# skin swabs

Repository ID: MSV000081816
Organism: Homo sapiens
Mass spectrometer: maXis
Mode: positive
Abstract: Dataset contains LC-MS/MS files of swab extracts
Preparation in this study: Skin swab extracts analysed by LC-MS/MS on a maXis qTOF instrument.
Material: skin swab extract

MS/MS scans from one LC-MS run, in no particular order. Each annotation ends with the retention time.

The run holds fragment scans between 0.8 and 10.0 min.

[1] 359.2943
VS >70% at m/z 341.2834 [C24H37O+ (loss of H2O)] 359.2925 [C24H39O2+ (precursor)].
S 30-70% at m/z 121.1021 [C9H13+] 231.1758 [C16H23O+].
M 10-30% at m/z 95.0822 107.0893 109.1001 [C8H13+] 127.1078 127.1342 135.1156 [C10H15+] 149.1357 177.1655 [C13H21+] 187.1483 [C14H19+] 190.1603 191.1846 229.1941 [C17H25+] 233.1866 245.1908 [C17H25O+] 298.0607 323.2639 331.2595 [C22H35O2+ (loss of C2H4)] 342.2996.
What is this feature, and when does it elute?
Ion formula C24H39O2+; adduct and structure open. Retention time: 6.8 min.

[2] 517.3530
VS >70% at m/z 471.3452 [C30H47O4+ (loss of CH2O2)].
S 30-70% at m/z 187.1460 [C14H19+] 393.3122 [C28H41O+] 411.3235 [C28H43O2+] 425.3419 [C29H45O2+ (loss of C2H4O4)] 457.3332 [C29H45O4+ (loss of C2H4O2)] 472.3567.
M 10-30% at m/z 177.1657 189.1659 237.1848 [C15H25O2+] 247.1638 248.1775 262.1875 403.2285 412.3282 454.3348 457.2264 458.3330 499.3430 [C31H47O5+ (loss of H2O)] 514.3679 515.2956 515.3381.
What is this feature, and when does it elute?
Ion formula C31H49O6+; adduct and structure open. Retention time: 6.1 min.

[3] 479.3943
VS >70% at m/z 479.3940 [C26H55O7+ (precursor)].
S 30-70% at m/z 133.0852.
M 10-30% at m/z 89.0593 177.1117 283.1758 [C12H27O7+] 285.2811 [C18H37O2+].
W <10% at m/z 97.1004 [C7H13+] 113.1339 [C8H17+] 117.0917 [C6H13O2+] 127.1485 [C9H19+] 134.0885 141.1658 155.1789 [C11H23+] 195.1238 [C8H19O5+] 197.2265 [C14H29+] 221.1381 222.1408 284.1809 286.2807 329.3054 [C20H41O3+] 330.3100 435.3636 [C24H51O6+ (loss of C2H4O)].
Which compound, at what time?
C26H55O7+; most likely C26H54O7 as [M+H]+. No structure assigned. Likely class: Organooxygen compounds. Retention time: 7.4 min.
Ranked candidates for C26H54O7 [M+H]+: 3,6,9,12,15,18-Hexaoxadotriacontan-1-ol, CCCCCCCCCCCCCCOCCOCCOCCOCCOCCOCCO (47%); none of these (53%)

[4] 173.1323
VS >70% at m/z 173.1327 [C13H17+ (precursor)].
S 30-70% at m/z 131.0846 [C10H11+ (loss of C3H6)].
M 10-30% at m/z 131.9316 154.9686.
What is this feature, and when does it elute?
Ion formula C13H17+; adduct and structure open. May be an in-source fragment. Retention time: 6.6 min.

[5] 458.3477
VS >70% at m/z 441.3186 [C25H45O6+ (loss of NH3)].
S 30-70% at m/z 315.1799 [C16H27O6+] 458.3466 [C25H48NO6+ (precursor)].
M 10-30% at m/z 133.0867 316.1822 442.3256.
W <10% at m/z 85.0995 89.0586 121.0619 144.0768 165.0911 [C10H13O2+] 177.1134 188.1039 209.1172 [C12H17O3+] 221.1356 247.2037 [C17H27O+] 271.1544 [C14H23O5+] 289.1676 291.2328 333.1881 411.3246 443.3219.
Annotation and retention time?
C25H48NO6+; most likely C25H44O6 as [M+NH4]+. No structure assigned. Likely class: Benzene and substituted derivatives. Retention time: 6.5 min.
Ranked candidates for C25H44O6 [M+NH4]+: CCCCCCC(C)(C)c1ccc(OCCOCCOCCOCCOCCO)cc1 (50%); CCCCCCCCCc1ccc(OCCOCCOCCOCCOCCO)cc1 (6%); CCC(C)CCC(CC)c1ccc(OCCOCCOCCOCCOCCO)cc1 (4%); CCCCCC(C)(CC)c1ccc(OCCOCCOCCOCCOCCO)cc1 (4%); none of these (36%)
